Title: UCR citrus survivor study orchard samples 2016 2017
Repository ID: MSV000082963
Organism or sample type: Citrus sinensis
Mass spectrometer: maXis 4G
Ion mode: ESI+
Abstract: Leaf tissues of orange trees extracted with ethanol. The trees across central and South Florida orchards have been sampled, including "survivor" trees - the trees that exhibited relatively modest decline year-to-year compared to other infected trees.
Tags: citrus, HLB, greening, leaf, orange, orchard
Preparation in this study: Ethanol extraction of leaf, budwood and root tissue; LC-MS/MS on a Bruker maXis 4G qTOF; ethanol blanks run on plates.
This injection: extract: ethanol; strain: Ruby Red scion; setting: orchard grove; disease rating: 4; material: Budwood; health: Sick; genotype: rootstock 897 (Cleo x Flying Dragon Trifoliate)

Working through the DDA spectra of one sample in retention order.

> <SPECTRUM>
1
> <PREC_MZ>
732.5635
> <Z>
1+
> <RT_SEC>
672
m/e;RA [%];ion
245.2262;5;C18H29+
262.2517;13;C18H32N+
272.2572;4;C16H34NO2+
280.2646;20;C18H34NO+
281.2679;4;
298.2736;8;C18H36NO2+
534.4907;9;C34H64NO3+
552.4984;35;C34H66NO4+
553.4990;10;
570.5098;100;C34H68NO5+
571.5118;35;
572.5182;6;
732.5612;6;C40H78NO10+ precursor
Annotation: C40H78NO10+; most likely C40H77NO10 as [M+H]+. No structure assigned. (p = 0.99)

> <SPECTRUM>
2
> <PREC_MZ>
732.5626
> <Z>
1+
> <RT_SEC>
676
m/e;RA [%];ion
262.2525;8;C18H32N+
280.2630;14;C18H34NO+
298.2733;7;C18H36NO2+
534.4869;6;C34H64NO3+
552.4983;29;C34H66NO4+
553.5013;13;
570.5098;100;C34H68NO5+
571.5135;33;
572.5168;6;
732.5595;7;C40H78NO10+ precursor
Annotation: C40H78NO10+; most likely C40H77NO10 as [M+H]+. No structure assigned. (p = 0.99)

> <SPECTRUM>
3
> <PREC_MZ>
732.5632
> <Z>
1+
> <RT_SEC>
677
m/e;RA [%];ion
262.2532;11;C18H32N+
280.2630;17;C18H34NO+
298.2744;8;C18H36NO2+
534.4863;7;C34H64NO3+
552.4984;36;C34H66NO4+
553.5036;15;
570.5098;100;C34H68NO5+
571.5126;37;
572.5168;6;
732.5644;8;C40H78NO10+ precursor
Annotation: C40H78NO10+; most likely C40H77NO10 as [M+H]+. No structure assigned. (p = 0.97)

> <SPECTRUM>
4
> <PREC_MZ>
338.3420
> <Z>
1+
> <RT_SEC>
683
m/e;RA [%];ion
81.0688;1;C6H9+
83.0848;3;C6H11+
85.1000;1;C6H13+
95.0854;2;C7H11+
97.0642;1;C6H9O+
97.1006;3;C7H13+
109.1002;2;C8H13+
111.0799;1;C7H11O+
111.1164;2;C8H15+
114.0909;2;C6H12NO+
121.1004;2;C9H13+
123.1159;1;C9H15+
125.0964;1;C8H13O+
128.1068;2;C7H14NO+
135.1157;2;C10H15+
137.1314;1;C10H17+
142.1213;1;C8H16NO+
149.1325;2;C11H17+
156.1371;1;C9H18NO+
184.1678;1;C11H22NO+
226.2165;1;C14H28NO+
240.2319;1;C15H30NO+
268.2653;1;
282.2783;1;C18H36NO+
303.3059;4;C22H39+
321.3153;11;C22H41O+
322.3182;2;
338.3423;100;C22H44NO+ precursor
Annotation: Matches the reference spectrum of FA 22:1 amide: C22H43NO, ion [M+H]+. Double-bond position and branching are not determined.

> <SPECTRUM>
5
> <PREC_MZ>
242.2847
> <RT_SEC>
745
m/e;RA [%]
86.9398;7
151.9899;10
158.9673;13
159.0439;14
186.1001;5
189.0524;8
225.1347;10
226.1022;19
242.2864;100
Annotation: Not annotated.

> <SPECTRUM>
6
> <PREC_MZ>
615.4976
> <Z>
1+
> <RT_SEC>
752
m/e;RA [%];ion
81.0689;3;C6H9+
97.1005;3;C7H13+
121.0999;4;C9H13+
123.1147;3;
135.1153;6;C10H15+
139.1145;2;
145.0991;3;
147.1137;4;
149.1342;3;
151.1515;3;
161.1333;5;C12H17+
163.1488;3;C12H19+
173.1303;2;
243.2091;2;C18H27+
245.2224;5;
261.2197;6;C18H29O+
323.2449;2;
335.2563;15;C21H35O3+
336.2606;4;
337.2379;3;C20H33O4+
337.2730;17;C21H37O3+
338.2769;3;
339.2950;3;
505.3942;3;
597.4907;15;C39H65O4+
598.4905;7;
613.3531;3;
615.4983;100;C39H67O5+ precursor
Annotation: Ion formula probably C39H67O5+.

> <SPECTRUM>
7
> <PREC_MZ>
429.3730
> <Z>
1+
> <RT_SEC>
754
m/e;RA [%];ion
137.0953;2;C9H13O+
149.0956;3;C10H13O+
163.0752;2;C10H11O2+
163.1082;4;
165.0588;3;
165.0908;37;C10H13O2+
166.0939;6;
173.0943;2;C12H13O+
175.1105;2;C12H15O+
177.0933;3;
178.0978;3;
190.9009;2;
191.1054;7;C12H15O2+
201.1274;2;C14H17O+
203.1064;2;C13H15O2+
205.1215;4;C13H17O2+
219.1366;7;C14H19O2+
247.1733;4;
261.1802;2;
275.2044;2;
289.2074;2;
303.2352;2;
314.8971;2;
331.2643;2;C22H35O2+
336.0614;2;
363.1771;2;
401.3467;2;
429.3722;100;C29H49O2+ precursor
Annotation: Composition C29H49O2+; not identified further. (p = 0.97)

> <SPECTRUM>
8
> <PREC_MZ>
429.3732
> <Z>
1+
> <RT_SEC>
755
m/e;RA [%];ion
95.0799;4;
149.0931;7;
163.1112;15;C11H15O+
165.0901;49;C10H13O2+
166.0936;13;
175.1152;7;
176.0924;4;
177.0861;8;
182.9925;4;
186.1020;5;
187.1469;5;C14H19+
203.1011;5;
205.1366;5;
208.9154;4;
219.1386;8;C14H19O2+
233.1556;4;
275.1997;4;C18H27O2+
289.2180;5;
295.1155;4;
327.7889;5;
331.2599;4;C22H35O2+
391.2117;5;
399.8654;5;
400.7560;5;
409.4080;5;
427.3027;10;
427.3380;5;
429.3727;100;C29H49O2+ precursor
Annotation: Composition C29H49O2+; not identified further. (p = 0.97)

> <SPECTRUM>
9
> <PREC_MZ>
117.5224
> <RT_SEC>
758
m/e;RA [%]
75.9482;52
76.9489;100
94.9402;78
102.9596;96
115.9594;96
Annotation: No confident match or formula.

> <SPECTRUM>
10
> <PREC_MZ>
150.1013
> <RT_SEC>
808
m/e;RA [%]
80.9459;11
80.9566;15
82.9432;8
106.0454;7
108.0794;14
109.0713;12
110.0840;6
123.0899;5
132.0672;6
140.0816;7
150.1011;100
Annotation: Unassigned.

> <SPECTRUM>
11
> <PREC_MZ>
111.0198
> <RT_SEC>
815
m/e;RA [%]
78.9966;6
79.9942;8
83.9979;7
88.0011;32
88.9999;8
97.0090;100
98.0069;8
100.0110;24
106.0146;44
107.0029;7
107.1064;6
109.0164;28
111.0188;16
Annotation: No confident match or formula.

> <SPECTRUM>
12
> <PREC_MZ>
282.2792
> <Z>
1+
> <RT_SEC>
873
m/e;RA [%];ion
83.0847;9;C6H11+
90.9804;7;
109.0996;5;C8H13+
154.1734;5;
154.9963;8;
216.9236;9;
240.2669;32;C16H34N+
270.0784;6;
282.2786;100;C18H36NO+ precursor
Annotation: C18H36NO+; most likely C18H35NO as [M+H]+. No structure assigned. (p = 0.95)
